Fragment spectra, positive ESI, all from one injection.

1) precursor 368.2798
strong (>30%): 368.2802 [C21H38NO4+ (precursor)]
medium (5-30%): 85.0277 [C4H5O2+]
weak (<5%): 108.0115 109.0982 121.1029 123.1159 [C9H15+] 133.1029 135.1221 144.1028 [C7H14NO2+] 157.0511 162.0115 186.1624 189.1623 [C14H21+ (C7H17NO4 lost)] 195.0877 207.1738 [C14H23O+ (C7H15NO3 lost)] 287.2001 290.1453 309.1995 313.1019 320.1908 339.2185 366.2581
Result: Ion formula C21H38NO4+; adduct and structure open. (p = 1.00). Observed at 364 s.

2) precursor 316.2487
strong (>30%): 85.0276 [C4H5O2+] 316.2493 [C17H34NO4+ (precursor)]
medium (5-30%): 120.0853 131.0863 [C10H11+ (C7H23NO4 lost)] 135.1163 [C10H15+ (C7H19NO4 lost)] 137.0625 155.1451 161.0926 164.1035 169.0999 [C13H13+ (C4H21NO4 lost)] 172.0862 193.0867 202.0169 202.0955 209.0042 243.2134 257.1766 [C14H25O4+ (C3H9N lost)] 274.1647 280.2164 289.2238 295.1310
weak (<5%): 197.9449
Result: Ion formula C17H34NO4+; adduct and structure open. Likely class: Fatty Acyls. (p = 0.99). Observed at 309 s.

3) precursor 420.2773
strong (>30%): 420.2769 [C21H42NO5S+ (precursor)]
medium (5-30%): 122.0271 [C3H8NO2S+] 245.2261 [C18H29+ (C3H13NO5S lost)] 263.2378 [C18H31O+ (C3H11NO4S lost)] 281.2463 [C18H33O2+ (C3H9NO3S lost)] 402.2649 [C21H40NO4S+ (H2O lost)] 403.2549 [C21H39O5S+ (NH3 lost)]
weak (<5%): 83.0855 [C6H11+] 85.1028 [C6H13+] 95.0839 [C7H11+] 97.1003 [C7H13+] 111.1167 [C8H15+] 133.1026 [C10H13+] 175.1453 197.0801 [C10H13O4+] 297.2413 [C18H33O3+ (C3H9NO2S lost)] 402.2255 404.2674 417.3372 418.2206 418.2654 418.3603
Result: Ion C21H42NO5S+, likely [M+H]+ of C21H41NO5S; structure open. (p = 0.94). Observed at 344 s.

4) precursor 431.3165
strong (>30%): 413.3059 [C27H41O3+ (H2O lost)] 414.3094 431.3158 [C27H43O4+ (precursor)]
medium (5-30%): 133.1016 [C10H13+] 145.0974 157.0890 173.1319 [C13H17+] 187.1049 201.1619 [C15H21+] 213.1622 [C16H21+] 253.1932 [C19H25+ (C8H18O4 lost)] 255.2150 295.2290 [C18H31O3+ (C9H12O lost)] 324.1410 381.3136 395.2965 [C27H39O2+ (2 H2O lost)] 399.3208 411.2927 412.2239 417.3350 429.3042
weak (<5%): 123.1153 [C9H15+]
Result: Ion formula C27H43O4+; adduct and structure open. (p = 0.98). Observed at 295 s.

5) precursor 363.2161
strong (>30%): 363.2165 [C21H31O5+ (precursor)]
medium (5-30%): 106.0639 121.0635 [C8H9O+] 123.0771 145.1024 [C11H13+] 147.1189 151.0756 [C9H11O2+] 173.1266 181.1004 [C14H13+ (C7H18O5 lost)] 185.1326 [C14H17+ (C7H14O5 lost)] 243.1448 281.1855 285.1887 299.1996 [C20H27O2+ (CH2O2 + H2O lost)] 309.1859 [C21H25O2+ (3 H2O lost)] 327.2037 345.2070 [C21H29O4+ (H2O lost)] 346.2136
weak (<5%): 159.1185 310.1996 328.1923 333.0938
Result: Ion formula C21H31O5+; adduct and structure open. (p = 0.97). Observed at 256 s.
Structure candidates for C21H30O5 [M+H]+, most likely first: 18-hydroxycorticosterone, CC12CCC(=O)C=C1CCC1C2C(O)CC2(CO)C(C(=O)CO)CCC12 (30%); 17,21-dihydroxy-5beta-pregnane-3,11,20-trione, CC12CCC(=O)CC1CCC1C2C(=O)CC2(C)C1CCC2(O)C(=O)CO (16%); CC12CCC(O)CC1=CCC1C2C(O)CC2(C=O)C(C(=O)CO)CCC12 (9%); Hydrocortisone, CC12CCC(=O)C=C1CCC1C2C(O)CC2(C)C1CCC2(O)C(=O)CO (5%); CC12CCC(=O)C=C1CCC1C2C(O)CC2(C)C(C(O)C(=O)O)CCC12 (4%); not listed (36%)

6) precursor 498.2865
strong (>30%): 126.0207 [C2H8NO3S+] 462.2651 [C26H40NO4S+ (2 H2O lost)] 480.2818 [C26H42NO5S+ (H2O lost)] 498.2864 [C26H44NO6S+ (precursor)]
medium (5-30%): 93.0681 [C7H9+] 95.0849 [C7H11+] 117.0683 [C9H9+] 119.0862 [C9H11+] 120.0870 135.1086 151.1078 159.1175 [C12H15+] 169.1169 208.0618 209.1333 [C16H17+] 300.2451 319.2372 337.2518 [C24H33O+ (C2H11NO5S lost)] 380.1956 463.2829 464.2722 495.3063
Result: Ion formula C26H44NO6S+; adduct and structure open. (p = 0.90). Observed at 282 s.

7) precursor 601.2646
strong (>30%): 299.1391 [C17H19N2O3+]
medium (5-30%): 300.1422 301.1534 303.1341 [C16H19N2O4+] 601.2664 [C33H37N4O7+ (precursor)]
weak (<5%): 212.1298 225.1031 239.1187 255.1097 257.1300 271.1420 285.1259 301.1204 302.1189 304.1381
Result: Ion formula C33H37N4O7+; adduct and structure open. (p = 0.95). Observed at 327 s.

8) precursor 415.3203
strong (>30%): 397.3110 [C27H41O2+ (H2O lost)] 413.3053 415.3174 [C27H43O3+ (precursor)]
medium (5-30%): 85.0274 [C4H5O2+] 97.1047 119.0847 [C9H11+] 122.0249 133.1041 145.0999 [C11H13+] 159.1135 161.1326 [C12H17+] 185.1359 209.1489 213.1639 [C16H21+] 227.1763 255.2147 263.1995 [C17H27O2+ (C10H16O lost)] 380.3048 395.2935 396.3026 398.3120 413.2514
Result: Ion formula C27H43O3+; adduct and structure open. (p = 0.98). Observed at 343 s.

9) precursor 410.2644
strong (>30%): 168.1385 [C10H18NO+] 196.1335 [C11H18NO2+] 295.2015 [C16H27N2O3+ (C5H9NO2 lost)]
medium (5-30%): 116.0715 [C5H10NO2+] 197.1372 267.2062 [C15H27N2O2+ (C6H9NO3 lost)] 296.2059
weak (<5%): 84.0428 85.0226 120.0787 149.0925 160.0428 169.1434 240.0927 261.1557 265.1561 267.1439 295.1398 408.2367 408.2754 408.6676
Result: Ion C21H36N3O5+, likely [M+H]+ of C21H35N3O5; structure open. (p = 0.96). Observed at 256 s.

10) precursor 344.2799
strong (>30%): 344.2794 [C19H38NO4+ (precursor)]
medium (5-30%): 85.0281 [C4H5O2+] 285.2047 [C16H29O4+ (C3H9N lost)]
weak (<5%): 123.0550 123.1172 [C9H15+] 126.0522 126.0796 144.1041 183.1736 [C12H23O+ (C7H15NO3 lost)] 210.9995 213.1735 282.1348 302.7091 307.1459 308.0610 310.1006 315.8546 319.6740 325.2633 333.1719 335.9539 336.6645
Result: Ion formula C19H38NO4+; adduct and structure open. Likely class: Fatty Acyls. (p = 0.99). Observed at 368 s.

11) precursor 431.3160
strong (>30%): 413.3069 [C27H41O3+ (H2O lost)] 431.3163 [C27H43O4+ (precursor)]
medium (5-30%): 126.0205 141.0957 145.1017 [C11H13+] 147.1183 [C11H15+] 161.1321 [C12H17+] 173.1312 [C13H17+] 181.1248 187.1512 211.1309 [C12H19O3+] 227.1826 253.1939 [C19H25+ (C8H18O4 lost)] 295.2287 [C18H31O3+ (C9H12O lost)] 377.2810 [C27H37O+ (3 H2O lost)] 399.3260 412.2182 413.2605 414.3067 417.3375
weak (<5%): 135.1161 [C10H15+] 416.3283
Result: Ion formula C27H43O4+; adduct and structure open. (p = 0.97). Observed at 294 s.

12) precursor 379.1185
strong (>30%): 165.0188 [C8H5O4+] 273.0775 [C15H13O5+ (C7H6O lost)] 285.0754 [C16H13O5+ (C6H6O lost)]
medium (5-30%): 107.0476 [C7H7O+] 183.0285 [C8H7O5+ (C14H12O lost)] 183.1280 191.0326 [C10H7O4+ (C12H12O2 lost)] 226.9781 271.1538 274.0792 286.0852 320.1116 325.1042 [C19H17O5+ (C3H2O lost)] 346.0862 366.0924 377.1863 377.2692 379.1178 [C22H19O6+ (precursor)]
weak (<5%): 136.0769 288.1421 351.1478 358.6734
Result: Ion C22H19O6+, likely [M+H]+ of C22H18O6; structure open. (p = 0.94). Observed at 350 s.
Structure candidates for C22H18O6 [M+H]+, most likely first: Phelligrin A, O=C1CC(c2ccc(O)cc2)Oc2cc(O)c(Cc3ccccc3O)c(O)c21 (13%); O=C1CC(c2ccc(O)cc2)Oc2c(Cc3ccccc3O)c(O)cc(O)c21 (in silico) (4%); not listed (83%)

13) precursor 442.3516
strong (>30%): 442.3534 [C25H48NO5+ (precursor)]
medium (5-30%): 85.0277 [C4H5O2+] 95.0862 [C7H11+]
weak (<5%): 81.0330 [C5H5O+] 98.1001 107.0865 [C8H11+] 109.1008 [C8H13+] 129.0834 144.1029 [C7H14NO2+] 145.1024 [C11H13+] 196.2107 205.1605 [C14H21O+] 225.1836 [C14H25O2+] 277.0950 305.2114 323.1599 323.2553 [C20H35O3+ (C5H13NO2 lost)] 340.8999 405.2879 423.3259 428.2858 440.3360
Result: Fragments are those of a acylcarnitine. Mass fits CAR 18:1;O, C25H47NO5, as [M+H]+. Observed at 366 s.

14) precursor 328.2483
strong (>30%): 328.2477 [C18H34NO4+ (precursor)]
medium (5-30%): 85.0272 [C4H5O2+] 269.1765 [C15H25O4+ (C3H9N lost)]
weak (<5%): 83.0856 [C6H11+] 84.0871 125.1293 144.0997 145.1077 149.1323 [C11H17+ (C7H17NO4 lost)] 186.1029 187.1557 205.1269 208.1704 [C13H22NO+ (C5H12O3 lost)] 214.0685 225.1268 235.0150 264.8996 269.1327 270.1770 289.1306 306.0832 312.1591
Result: Ion formula C18H34NO4+; adduct and structure open. (p = 0.97). Observed at 306 s.

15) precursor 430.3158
strong (>30%): 430.3154 [C23H44NO6+ (precursor)]
medium (5-30%): 85.0282 [C4H5O2+] 287.2244 [C16H31O4+ (C7H13NO2 lost)] 413.3072
weak (<5%): 95.0830 135.1149 144.1015 [C7H14NO2+] 147.1176 [C11H15+] 149.1328 [C11H17+] 151.1131 [C10H15O+] 163.1515 205.1948 [C15H25+] 223.2042 [C15H27O+] 233.1922 [C16H25O+ (C7H19NO5 lost)] 249.1859 251.1994 [C16H27O2+ (C7H17NO4 lost)] 288.2291 325.2395 353.2343 [C20H33O5+ (C3H11NO lost)] 371.2420 [C20H35O6+ (C3H9N lost)] 395.2957 414.3093
Result: acylcarnitine; CAR 16:1;O2; C23H43NO6; [M+H]+. Observed at 336 s.

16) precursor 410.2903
strong (>30%): 410.2899 [C23H40NO5+ (precursor)]
medium (5-30%): 133.0988 339.2221
weak (<5%): 85.0289 [C4H5O2+] 99.0757 105.0711 [C8H9+] 109.1002 [C8H13+] 126.0570 135.1137 137.9536 162.1125 [C7H16NO3+] 173.1333 [C13H17+] 175.1465 [C13H19+] 189.1686 213.1609 255.2489 269.1985 292.0684 302.9304 313.1783 347.0288 392.2799 [C23H38NO4+ (H2O lost)]
Result: [M+H]+ of CAR 16:3;O, C23H39NO5 (rule-based lipid annotation). Only the carbons, unsaturation and extra oxygens of the chain are known. Observed at 358 s.

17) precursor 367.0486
strong (>30%): 147.0431 [C9H7O2+] 167.0336 [C8H7O4+] 287.0920 [C16H15O5+ (SO3 lost)] 367.0484 [C16H15O8S+ (precursor)]
medium (5-30%): 119.0485 [C8H7O+] 148.0475 168.0374 288.0946 348.1923
weak (<5%): 136.0770 147.1173 149.0475 161.1024 185.0450 [C8H9O5+ (C8H6O3S lost)] 215.1307 226.0543 235.0202 245.0813 [C14H13O4+ (C2H2O4S lost)] 263.2011 269.0805 [C16H13O4+ (H2O4S lost)] 302.0646 327.1173
Result: Ion C16H15O8S+, likely [M+H]+ of C16H14O8S; structure open. (p = 0.96). Observed at 265 s.

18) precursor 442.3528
strong (>30%): 85.0295 [C4H5O2+] 442.3525 [C25H48NO5+ (precursor)]
medium (5-30%): 83.0852 [C6H11+] 97.0973 117.0691 [C9H9+] 119.0900 120.0117 144.1025 [C7H14NO2+] 209.0816 [C11H13O4+] 210.8144 223.1775 235.0908 243.0792 285.1782 299.2007 300.1432 351.1837 393.2311 395.2510 407.2769 428.2827 440.3380
Result: Lipid: CAR 18:1;O (C25H47NO5, [M+H]+). Only the carbons, unsaturation and extra oxygens of the chain are known. Observed at 368 s.

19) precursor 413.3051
strong (>30%): 395.2982 [C27H39O2+ (H2O lost)] 413.3030 [C27H41O3+ (precursor)]
medium (5-30%): 107.0844 [C8H11+] 159.1201 161.1311 [C12H17+] 173.1305 [C13H17+] 201.1363 223.0540 245.1866 257.1904 [C18H25O+ (C9H16O2 lost)] 263.1688 269.1896 [C19H25O+ (C8H16O2 lost)] 287.2014 [C19H27O2+ (C8H14O lost)] 306.2221 352.8965 396.2999 411.2913
weak (<5%): 147.1191 190.9557 230.1173 261.1669 302.1974
Result: Ion formula C27H41O3+; adduct and structure open. (p = 0.93). Observed at 335 s.

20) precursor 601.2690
strong (>30%): 299.1389 [C17H19N2O3+] 300.1420
medium (5-30%): 211.1204 226.1055 239.1213 [C8H19N2O6+] 243.1108 255.1163 285.1254 301.1490 [C12H21N4O5+] 303.1365 601.2652 [C33H37N4O7+ (precursor)]
weak (<5%): 182.0899 197.1102 225.1000 228.0858 [C10H14NO5+] 271.1431 286.1257 301.1209 421.2444 462.2714 464.2674 505.2827
Result: Ion C33H37N4O7+, likely [M+H]+ of C33H36N4O7; structure open. Likely class: Tetrapyrroles and derivatives. (p = 0.91). Observed at 326 s.

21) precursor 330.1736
strong (>30%): 225.1311 [C13H21OS+ (C3H7NO3 lost)] 330.1731 [C16H28NO4S+ (precursor)]
medium (5-30%): 88.0395 [C3H6NO2+] 122.0279 [C3H8NO2S+] 139.0218 [C7H7OS+ (C9H21NO3 lost)] 141.1272 [C9H17O+ (C7H11NO3S lost)] 208.1688 [C13H22NO+ (C3H6O3S lost)] 209.1541 [C13H21O2+ (C3H7NO2S lost)] 226.1353 266.1565 [C15H24NOS+ (CH2O2 + H2O lost)] 312.1653 [C16H26NO3S+ (H2O lost)] 313.1527
weak (<5%): 123.1170 [C9H15+] 142.1304 163.1479 [C12H19+ (C4H9NO4S lost)] 210.1594 223.1115 225.0949 [C12H17O2S+ (C4H11NO2 lost)] 226.1870 241.1301 270.1519 [C14H24NO2S+ (C2H4O2 lost)] 314.1572
Result: Ion C16H28NO4S+, likely [M+H]+ of C16H27NO4S; structure open. (p = 0.90). Observed at 297 s.

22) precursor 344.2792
strong (>30%): 85.0285 [C4H5O2+] 344.2784 [C19H38NO4+ (precursor)]
medium (5-30%): 285.2089
weak (<5%): 75.0451 [C3H7O2+] 81.0689 [C6H9+] 105.0313 127.1434 181.0061 225.0961 227.0742 235.0839 237.1090 242.9124 264.1906 276.1997 284.1133 286.2124 292.1633 308.1669 317.1527 326.6780 338.1487
Result: Ion formula C19H38NO4+; adduct and structure open. (p = 0.99). Observed at 366 s.

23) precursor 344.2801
strong (>30%): 344.2808 [C19H38NO4+ (precursor)]
medium (5-30%): 85.0284 [C4H5O2+] 285.2069 [C16H29O4+ (C3H9N lost)]
weak (<5%): 83.0557 86.0314 123.9512 144.1057 170.0226 183.1794 185.1186 [C10H17O3+ (C9H21NO lost)] 241.2334 283.1600 286.2125 289.0241 289.1859 314.6645 315.1769 321.0306 321.9148 335.1789 342.2888 342.3310
Result: Ion formula C19H38NO4+; adduct and structure open. (p = 1.00). Observed at 367 s.

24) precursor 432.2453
strong (>30%): 432.2453 [C21H35N3NaO5+ (precursor)]
medium (5-30%): 160.0438 236.1214 [C8H18N3O5+ (C13H17Na lost)] 335.1929 416.2442
weak (<5%): 122.0267 126.1276 [C8H16N+] 145.1013 [C11H13+] 149.0954 [C10H13O+] 168.1370 173.1205 229.1501 [C9H22N2NaO3+] 240.1048 276.1308 [C12H19N3NaO3+ (C9H16O2 lost)] 289.1940 293.2083 295.2317 336.1949 398.2335 414.2037 414.2342 [C21H33N3NaO4+ (H2O lost)] 417.2518
Result: Ion C21H35N3NaO5+, likely [M+Na]+ of C21H35N3O5; structure open. Likely class: Carboxylic acids and derivatives. Another ion of the same compound would help confirm this. (p = 0.92). Observed at 256 s.

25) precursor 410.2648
strong (>30%): 168.1395 [C10H18NO+] 196.1338 [C11H18NO2+] 295.2018 [C16H27N2O3+ (C5H9NO2 lost)]
medium (5-30%): 116.0712 [C5H10NO2+] 160.0429 197.1374 217.1590 [C15H21O+ (C6H15N3O4 lost)] 267.2075 [C15H27N2O2+ (C6H9NO3 lost)] 268.2140 296.2027
weak (<5%): 121.1085 130.0506 143.0628 155.1059 169.1494 196.0995 235.1731 240.0157 307.1136 314.0902 339.1640 408.2401
Result: Ion C21H36N3O5+, likely [M+H]+ of C21H35N3O5; structure open. Likely class: Carboxylic acids and derivatives. (p = 0.94). Observed at 257 s.

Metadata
Source: Mus musculus
Mass spectrometer: maXis
Preparation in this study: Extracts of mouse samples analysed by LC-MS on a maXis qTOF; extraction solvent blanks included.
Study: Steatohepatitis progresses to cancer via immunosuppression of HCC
